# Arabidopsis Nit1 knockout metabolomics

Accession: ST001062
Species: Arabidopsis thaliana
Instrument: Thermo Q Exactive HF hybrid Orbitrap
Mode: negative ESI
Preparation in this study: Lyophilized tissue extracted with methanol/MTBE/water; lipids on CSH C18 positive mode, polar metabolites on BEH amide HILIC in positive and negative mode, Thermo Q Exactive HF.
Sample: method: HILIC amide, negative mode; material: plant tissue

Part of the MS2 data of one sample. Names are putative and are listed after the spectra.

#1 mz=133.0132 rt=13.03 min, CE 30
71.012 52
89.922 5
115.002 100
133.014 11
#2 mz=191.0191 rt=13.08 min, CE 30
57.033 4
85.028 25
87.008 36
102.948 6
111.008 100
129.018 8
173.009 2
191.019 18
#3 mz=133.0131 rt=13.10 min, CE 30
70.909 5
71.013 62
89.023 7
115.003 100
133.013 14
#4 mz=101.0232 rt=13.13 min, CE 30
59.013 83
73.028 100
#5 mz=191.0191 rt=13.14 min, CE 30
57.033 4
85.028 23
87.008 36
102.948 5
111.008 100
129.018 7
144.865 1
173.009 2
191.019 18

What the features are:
1 (133.0132): Ion formula C4H5O5-; adduct and structure open. Confidence 0.91.
Annotated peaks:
  71.012 = C3H3O2- (loss of CH2O3)
  115.002 = C4H3O4- (loss of H2O)
  133.014 = C4H5O5- (precursor)
2 (191.0191): Putatively Citric acid (C6H8O7, [M-H]-): C(=O)(O)C(O)(CC(=O)O)CC(=O)O. (Organic acids and derivatives / Carboxylic acids and derivatives).
Annotated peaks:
  57.033 = C3H5O-
  85.028 = C4H5O2-
  87.008 = C3H3O3-
  111.008 = C5H3O3- (loss of CH4O4)
  129.018 = C5H5O4- (loss of CH2O3)
  173.009 = C6H5O6- (loss of H2O)
  191.019 = C6H7O7- (precursor)
3 (133.0131): Ion formula C4H5O5-; adduct and structure open.
Annotated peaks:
  71.013 = C3H3O2- (loss of CH2O3)
  89.023 = C3H5O3- (loss of CO2)
  115.003 = C4H3O4- (loss of H2O)
  133.013 = C4H5O5- (precursor)
4 (101.0232): Ion formula C4H5O3-; adduct and structure open.
Annotated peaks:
  59.013 = C2H3O2- (loss of C2H2O)
  73.028 = C3H5O2- (loss of CO)
5 (191.0191): [M-H]- of Citric acid (C6H8O7); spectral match. O=C(O)CC(O)(CC(=O)O)C(=O)O.
Annotated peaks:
  57.033 = C3H5O-
  85.028 = C4H5O2-
  87.008 = C3H3O3-
  111.008 = C5H3O3- (loss of CH4O4)
  129.018 = C5H5O4- (loss of CH2O3)
  191.019 = C6H7O7- (precursor)
